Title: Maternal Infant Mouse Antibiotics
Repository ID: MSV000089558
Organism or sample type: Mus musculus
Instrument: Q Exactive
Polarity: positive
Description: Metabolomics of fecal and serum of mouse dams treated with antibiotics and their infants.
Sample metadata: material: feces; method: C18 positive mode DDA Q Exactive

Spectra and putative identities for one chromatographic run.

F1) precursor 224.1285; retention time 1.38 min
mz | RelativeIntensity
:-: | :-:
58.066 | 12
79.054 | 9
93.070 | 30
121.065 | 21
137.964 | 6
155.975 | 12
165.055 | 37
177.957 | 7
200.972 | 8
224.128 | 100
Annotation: Assigned ions: 165.055 C9H9O3+, 121.065 C8H9O+, 93.070 C7H9+, 79.054 C6H7+, 58.066 C3H8N+. The ion is C12H18NO3+. (p = 1.00)

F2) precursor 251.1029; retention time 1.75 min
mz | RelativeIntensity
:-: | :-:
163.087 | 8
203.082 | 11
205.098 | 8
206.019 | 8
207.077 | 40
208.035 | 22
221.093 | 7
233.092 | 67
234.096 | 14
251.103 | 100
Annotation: Fragment formulas: 233.092 C12H13N2O3+, 207.077 C10H11N2O3+. The ion is C12H15N2O4+. (p = 0.99)

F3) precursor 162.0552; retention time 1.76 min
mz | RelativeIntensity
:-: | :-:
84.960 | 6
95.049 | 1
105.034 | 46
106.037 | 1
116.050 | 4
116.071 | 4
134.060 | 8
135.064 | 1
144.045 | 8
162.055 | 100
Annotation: Fragment formulas: 134.060 C8H8NO+, 105.034 C7H5O+. The ion is C9H8NO2+. (p = 1.00)

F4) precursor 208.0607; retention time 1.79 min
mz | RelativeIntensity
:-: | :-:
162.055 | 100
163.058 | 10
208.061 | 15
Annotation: Likely formula C10H9NO4 ([M+H]+, ion C10H10NO4+). (p = 0.94)

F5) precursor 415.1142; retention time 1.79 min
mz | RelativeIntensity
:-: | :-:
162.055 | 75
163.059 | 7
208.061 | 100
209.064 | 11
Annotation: Fragments: 208.061 C10H10NO4+, 162.055 C9H8NO2+. The ion is C20H19N2O8+. (p = 0.98)

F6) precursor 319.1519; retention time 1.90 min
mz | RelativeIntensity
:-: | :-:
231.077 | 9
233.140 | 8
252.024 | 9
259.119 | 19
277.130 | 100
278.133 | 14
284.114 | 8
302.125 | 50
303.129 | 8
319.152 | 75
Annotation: Best ion formula, uncertain: C14H19N6O3+. (p = 0.77)

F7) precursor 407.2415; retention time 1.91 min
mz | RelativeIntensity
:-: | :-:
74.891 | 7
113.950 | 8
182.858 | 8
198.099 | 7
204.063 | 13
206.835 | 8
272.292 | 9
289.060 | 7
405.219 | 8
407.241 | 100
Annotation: No annotation.

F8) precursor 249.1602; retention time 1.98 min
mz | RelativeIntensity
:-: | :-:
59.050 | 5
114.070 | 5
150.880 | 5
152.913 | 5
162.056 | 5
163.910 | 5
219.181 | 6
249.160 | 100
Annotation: Not annotated.

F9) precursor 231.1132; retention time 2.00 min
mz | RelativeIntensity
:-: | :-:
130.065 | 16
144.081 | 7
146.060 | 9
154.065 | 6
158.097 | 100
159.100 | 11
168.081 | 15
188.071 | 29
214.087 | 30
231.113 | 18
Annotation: Neutral losses: H3N (ammonia) to 214.087. [M+H]+, C13H14N2O2, C1(C(=O)O)Cc2c([nH]c3ccccc23)C(C)N1, Tetrahydroharman-3-carboxylic acid [level 2]

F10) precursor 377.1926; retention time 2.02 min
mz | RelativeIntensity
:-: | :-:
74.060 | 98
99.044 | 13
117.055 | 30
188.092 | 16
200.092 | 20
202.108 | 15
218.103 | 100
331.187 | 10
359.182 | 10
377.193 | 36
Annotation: Assigned ions: 218.103 C9H16NO5+, 74.060 C3H8NO+. Likely formula C16H28N2O8 ([M+H]+, ion C16H29N2O8+). (p = 0.80)

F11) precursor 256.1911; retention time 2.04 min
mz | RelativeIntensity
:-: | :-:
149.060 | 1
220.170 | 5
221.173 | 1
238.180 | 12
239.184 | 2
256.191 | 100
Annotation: Peaks explained: 238.180 C14H24NO2+, 220.170 C14H22NO+. Likely formula C14H25NO3 ([M+H]+, ion C14H26NO3+). (p = 0.86)

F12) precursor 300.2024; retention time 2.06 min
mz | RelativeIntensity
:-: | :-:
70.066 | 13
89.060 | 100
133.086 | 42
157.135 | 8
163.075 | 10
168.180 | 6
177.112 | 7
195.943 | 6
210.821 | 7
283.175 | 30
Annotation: Main product ions: 283.175 C12H27O7+, 163.075 C10H11O2+, 133.086 C6H13O3+, 89.060 C4H9O2+. [M+NH4]+ of C12H26O7: Hexaethylene glycol, OCCOCCOCCOCCOCCOCCO. (p = 0.94).
Candidates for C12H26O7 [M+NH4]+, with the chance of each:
- Hexaethylene glycol, OCCOCCOCCOCCOCCOCCO 0.94
- other 0.06

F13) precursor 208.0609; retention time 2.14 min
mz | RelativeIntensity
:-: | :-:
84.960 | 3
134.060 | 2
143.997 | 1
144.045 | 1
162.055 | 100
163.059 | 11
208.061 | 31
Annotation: Likely formula C10H9NO4 ([M+H]+, ion C10H10NO4+). (p = 0.92)

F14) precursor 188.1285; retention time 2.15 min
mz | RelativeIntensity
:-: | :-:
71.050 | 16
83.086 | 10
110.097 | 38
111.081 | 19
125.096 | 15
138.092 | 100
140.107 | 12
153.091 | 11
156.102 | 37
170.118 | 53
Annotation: Peaks explained: 170.118 C9H16NO2+, 138.092 C8H12NO+, 110.097 C7H12N+. Likely formula C9H17NO3 ([M+H]+, ion C9H18NO3+). (p = 0.95)

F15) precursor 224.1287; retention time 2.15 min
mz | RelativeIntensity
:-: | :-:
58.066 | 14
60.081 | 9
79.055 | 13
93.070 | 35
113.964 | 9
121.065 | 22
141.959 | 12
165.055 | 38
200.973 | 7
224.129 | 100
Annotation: Main product ions: 165.055 C9H9O3+, 121.065 C8H9O+, 93.070 C7H9+, 58.066 C3H8N+. The ion is C12H18NO3+. (p = 1.00)

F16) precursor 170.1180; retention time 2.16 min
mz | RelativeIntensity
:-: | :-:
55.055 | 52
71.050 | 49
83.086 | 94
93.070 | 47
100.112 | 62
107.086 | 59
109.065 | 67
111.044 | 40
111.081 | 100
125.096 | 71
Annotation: Fragments: 125.096 C8H13O+, 111.081 C7H11O+, 83.086 C6H11+. The ion is C9H16NO2+. (p = 1.00)

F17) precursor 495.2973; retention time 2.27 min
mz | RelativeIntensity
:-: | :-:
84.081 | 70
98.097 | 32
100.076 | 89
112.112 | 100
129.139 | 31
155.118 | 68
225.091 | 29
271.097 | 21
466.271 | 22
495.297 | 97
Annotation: Assigned ions: 112.112 C7H14N+, 100.076 C5H10NO+, 84.081 C5H10N+. Likely formula C28H38N4O4 ([M+H]+, ion C28H39N4O4+). (p = 0.96).
Candidates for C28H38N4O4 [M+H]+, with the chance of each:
- O=C1CC2NCCCNCCCCN(CCCN1)C(=O)CCc1ccc(O)c(c1)Oc1ccc2cc1 (in silico) 0.17
- O=C1CC2NCCCNCCCCN(CCCN1)C(=O)C(Cc1ccc(O)cc1)c1cc2ccc1O (in silico) 0.03
- other 0.80

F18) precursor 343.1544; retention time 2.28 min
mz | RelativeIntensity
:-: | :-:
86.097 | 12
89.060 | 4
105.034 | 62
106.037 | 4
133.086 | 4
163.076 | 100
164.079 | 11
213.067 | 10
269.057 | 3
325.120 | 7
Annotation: Unknown.

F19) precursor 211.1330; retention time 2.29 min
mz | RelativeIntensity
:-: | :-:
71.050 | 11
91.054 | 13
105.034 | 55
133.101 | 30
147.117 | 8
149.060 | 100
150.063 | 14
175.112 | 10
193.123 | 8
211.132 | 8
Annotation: Fragments: 149.060 C9H9O2+, 105.034 C7H5O+. The ion is C12H19O3+. (p = 1.00)

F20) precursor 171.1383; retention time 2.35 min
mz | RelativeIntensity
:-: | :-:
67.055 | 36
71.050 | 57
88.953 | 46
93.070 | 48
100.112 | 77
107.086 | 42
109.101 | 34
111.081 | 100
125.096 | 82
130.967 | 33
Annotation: Peaks explained: 125.096 C8H13O+, 111.081 C7H11O+, 71.050 C4H7O+. Likely formula C10H18O2 ([M+H]+, ion C10H19O2+). (p = 0.96)
